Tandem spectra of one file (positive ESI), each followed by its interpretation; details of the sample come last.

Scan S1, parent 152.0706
77.0385 5 C6H5+ (loss of C2H5NO2)
79.0542 6 C6H7+ (loss of C2H3NO2)
95.0489 4 C6H7O+ (loss of C2H3NO)
106.0650 16 C7H8N+ (loss of CH2O2)
107.0490 86 C7H7O+ (loss of CH3NO)
116.0491 4
134.0598 100 C8H8NO+ (loss of H2O)
135.0440 7 C8H7O2+ (loss of NH3)
144.0553 5
152.0703 4 C8H10NO2+ (precursor)
Result: Ion formula C8H10NO2+; adduct and structure open. Estimated probability 1.00. Retention 2.8 min.
Ranked candidates for C8H9NO2 [M+H]+: Acetaminophen, CC(=O)Nc1ccc(O)cc1 0.20; Mandelamide, NC(=O)C(O)c1ccccc1 0.06; 4-Hydroxyphenylacetamide, NC(=O)Cc1ccc(O)cc1 0.04; other 0.70

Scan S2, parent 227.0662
90.0338 10 C6H4N+ (loss of C3H7NO5)
104.0492 5 C7H6N+ (loss of C2H5NO5)
106.0412 9
117.0446 20 C7H5N2+ (loss of C2H6O5)
133.0520 12 C8H7NO+•
135.0550 6
136.0390 6 C7H6NO2+ (loss of C2H5NO3)
168.0289 12 C7H6NO4+ (loss of C2H5NO)
181.0604 100 C8H9N2O3+ (loss of CH2O2)
210.0389 6 C9H8NO5+ (loss of NH3)
Result: Level 2: 3-nitro-l-tyrosine | C9H10N2O5 | [M+H]+ | NC(Cc1ccc(O)c([N+](=O)[O-])c1)C(=O)O. (Organic acids and derivatives > Carboxylic acids and derivatives). Retention 2.4 min.

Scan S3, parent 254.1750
55.0178 2
91.0542 23 C7H7+ (loss of C7H17NO3)
119.0489 21 C8H7O+ (loss of C6H17NO2)
136.0754 100 C8H10NO+ (loss of C6H14O2)
138.0351 2
141.9427 2
178.1222 6 C11H16NO+ (loss of C3H8O2)
214.1323 2
236.1640 10 C14H22NO2+ (loss of H2O)
254.1751 12 C14H24NO3+ (precursor)
Result: Likely formula C14H23NO3 ([M+H]+, ion C14H24NO3+). Likely class: Phenols. Estimated probability 0.99. Retention 1.8 min.

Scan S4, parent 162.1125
85.0284 29 C4H5O2+ (loss of C3H11NO)
102.0912 24 C5H12NO+ (loss of C2H4O2)
103.0388 47 C4H7O3+ (loss of C3H9N)
106.8659 2
109.9064 2
162.1121 100 C7H16NO3+ (precursor)
Result: Ion formula C7H16NO3+; adduct and structure open. Likely class: Organonitrogen compounds. Estimated probability 1.00. Retention 6.2 min.

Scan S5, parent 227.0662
90.0338 10 C6H4N+ (loss of C3H7NO5)
104.0494 6 C7H6N+ (loss of C2H5NO5)
105.0572 6
106.0412 10 C7H6O+•
117.0446 18 C7H5N2+ (loss of C2H6O5)
133.0520 15 C8H7NO+•
136.0391 6 C7H6NO2+ (loss of C2H5NO3)
168.0288 13 C7H6NO4+ (loss of C2H5NO)
181.0603 100 C8H9N2O3+ (loss of CH2O2)
210.0393 4 C9H8NO5+ (loss of NH3)
Result: Putatively 3-nitro-l-tyrosine (C9H10N2O5, [M+H]+): NC(Cc1ccc(O)c([N+](=O)[O-])c1)C(=O)O. Belongs to Carboxylic acids and derivatives. Retention 1.5 min.

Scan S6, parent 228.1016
104.9920 5
112.8954 6
153.0695 11 C12H9+ (loss of C2H5NO2)
155.0852 8 C12H11+ (loss of C2H3NO2)
165.0695 100 C13H9+ (loss of CH5NO2)
182.0637 7
183.0800 71 C13H11O+ (loss of CH3NO)
193.0644 27 C14H9O+ (loss of H2O + NH3)
211.0748 38 C14H11O2+ (loss of NH3)
228.1012 56 C14H14NO2+ (precursor)
Result: Ion formula probably C14H14NO2+. Estimated probability 0.74. Retention 2.1 min.

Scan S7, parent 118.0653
53.9819 4
67.9206 4
72.0807 21
87.1182 4
91.0543 59 C7H7+ (loss of HCN)
95.0489 7
118.0650 100 C8H8N+ (precursor)
Result: Ion formula C8H8N+; adduct and structure open. Estimated probability 1.00. Retention 2.9 min.

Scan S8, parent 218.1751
53.0212 1
85.0283 23 C4H5O2+ (loss of C7H19NO)
102.0911 4 C5H12NO+ (loss of C6H12O2)
103.0389 100 C4H7O3+ (loss of C7H17N)
136.9396 1
159.1008 2
162.1120 3
182.0097 1
203.1487 1
218.1745 61 C11H24NO3+ (precursor)
Result: Ion formula C11H24NO3+; adduct and structure open. Likely class: Organonitrogen compounds. Estimated probability 1.00. Retention 1.7 min.
Ranked candidates for C11H24NO3 [M]+: (4-butoxy-2-hydroxy-4-oxobutyl)-trimethylazanium, CCCCOC(=O)CC(O)C[N+](C)(C)C 0.48; CC(C)COC(=O)CC(O)C[N+](C)(C)C 0.13; CCC(C)OC(=O)CC(O)C[N+](C)(C)C (in silico) 0.04; other 0.35

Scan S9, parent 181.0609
80.0495 22 C5H6N+ (loss of C3H3NO3)
90.0338 60 C6H4N+ (loss of C2H5NO3)
104.0494 56 C7H6N+ (loss of CH3NO3)
105.0573 27 C7H7N+•
106.0412 40 C7H6O+•
117.0446 78 C7H5N2+ (loss of CH2O2 + H2O)
133.0520 49
135.0676 23
136.0391 20 C7H6NO2+ (loss of CH3NO)
181.0604 100 C8H9N2O3+ (precursor)
Result: Ion formula C8H9N2O3+; adduct and structure open. May be an in-source fragment. Estimated probability 1.00. Retention 1.5 min.

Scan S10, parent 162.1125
85.0284 27 C4H5O2+ (loss of C3H11NO)
102.0913 22 C5H12NO+ (loss of C2H4O2)
103.0389 47 C4H7O3+ (loss of C3H9N)
162.1121 100 C7H16NO3+ (precursor)
Result: Ion formula C7H16NO3+; adduct and structure open. Estimated probability 1.00. Retention 5.3 min.

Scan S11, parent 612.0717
97.0284 14 C5H5O2+
136.0613 6 C5H6N5+
144.9273 9
198.9764 10 C5H5NaO5P+
200.9320 75
216.9866 32 C5H7NaO6P+
250.0925 29
296.9532 31
314.9630 14
450.0169 100
Result: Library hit: Adp-glucose; C16H25N5O15P2; [M+Na]+; Nc1ncnc2c1ncn2C1OC(COP(=O)(O)OP(=O)(O)OC2OC(CO)C(O)C(O)C2O)C(O)C1O. A positional isomer or stereoisomer could give the same spectrum. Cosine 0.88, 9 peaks. Retention 7.3 min.

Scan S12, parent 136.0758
91.0542 100 C7H7+ (loss of CH3NO)
107.0491 12 C7H7O+ (loss of CH3N)
109.0646 1
118.0650 3
119.0490 20 C8H7O+ (loss of NH3)
136.0755 21 C8H10NO+ (precursor)
Result: Ion formula C8H10NO+; adduct and structure open. Estimated probability 1.00. Retention 2.8 min.

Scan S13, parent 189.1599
66.0773 3
67.0536 3
84.0807 100 C5H10N+ (loss of C4H11NO2)
91.1254 4
109.0994 4
130.0860 30 C6H12NO2+ (loss of C3H9N)
189.1587 17 C9H21N2O2+ (precursor)
Result: Ion formula C9H21N2O2+; adduct and structure open. Likely class: Carboxylic acids and derivatives. Estimated probability 1.00. Retention 8.8 min.

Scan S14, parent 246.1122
91.0540 1
104.0491 1
109.0284 2
118.0649 25 C8H8N+ (loss of C6H8O3)
119.0728 100 C8H9N+•
120.0806 5 C8H10N+ (loss of C6H6O3)
183.0800 1
228.1012 36 C14H14NO2+ (loss of H2O)
Result: Ion formula probably C14H16NO3+. Likely class: Benzene and substituted derivatives. Estimated probability 0.88. Retention 1.6 min.

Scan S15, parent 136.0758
65.0384 2
91.0541 100 C7H7+ (loss of CH3NO)
92.0242 2
94.0400 2
107.0490 12 C7H7O+ (loss of CH3N)
117.0569 1
118.0648 2
119.0351 10
119.0489 22 C8H7O+ (loss of NH3)
136.0753 21 C8H10NO+ (precursor)
Result: Ion formula C8H10NO+; adduct and structure open. Likely class: Phenols. Estimated probability 1.00. Retention 1.8 min.

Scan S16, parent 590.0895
97.0284 2 C5H5O2+
136.0615 100 C5H6N5+
232.0825 1 C10H10N5O2+
348.0692 12
428.0354 46
Result: [M+H]+, C16H25N5O15P2, Nc1ncnc2c1ncn2C1OC(COP(=O)(O)OP(=O)(O)OC2OC(CO)C(O)C(O)C2O)C(O)C1O, Adp-glucose [level 2] A positional isomer or stereoisomer could give the same spectrum. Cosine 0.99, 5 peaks. Retention 6.8 min.

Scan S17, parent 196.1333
84.9927 1
91.0542 100 C7H7+ (loss of C4H11NO2)
107.0488 1
118.0648 4
119.0489 37 C8H7O+ (loss of C3H11NO)
133.0518 2
136.0754 95 C8H10NO+ (loss of C3H8O)
173.9473 2
178.1221 82 C11H16NO+ (loss of H2O)
Result: Ion formula C11H18NO2+; adduct and structure open. Likely class: Phenols. Estimated probability 1.00. Retention 1.9 min.

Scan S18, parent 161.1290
84.0443 14 C4H6NO+ (loss of C3H11NO)
85.0283 22 C4H5O2+ (loss of C3H12N2)
85.0775 3
102.0548 100 C4H8NO2+ (loss of C3H9N)
102.0911 8 C5H12NO+ (loss of C2H5NO)
103.0387 3
117.1100 3
118.1400 2
161.1282 12 C7H17N2O2+ (precursor)
Result: Ion formula C7H17N2O2+; adduct and structure open. Estimated probability 0.91. Retention 5.4 min.

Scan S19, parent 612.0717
97.0284 12 C5H5O2+
136.0615 8 C5H6N5+
198.9761 7 C5H5NaO5P+
200.9319 79
216.9866 28 C5H7NaO6P+
250.0927 31
296.9526 28 C5H8NaO9P2+
314.9632 15 C5H10NaO10P2+
370.0517 3
450.0173 100
Result: Adp-glucose, C16H25N5O15P2, [M+Na]+, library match (level 2). SMILES Nc1ncnc2c1ncn2C1OC(COP(=O)(O)OP(=O)(O)OC2OC(CO)C(O)C(O)C2O)C(O)C1O Stereochemistry is not determined. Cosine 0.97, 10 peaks. Retention 6.8 min.

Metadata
Instrument: Thermo Fusion
Material: metabolite standards
Run type: standard
Method: positive ion mode
Project: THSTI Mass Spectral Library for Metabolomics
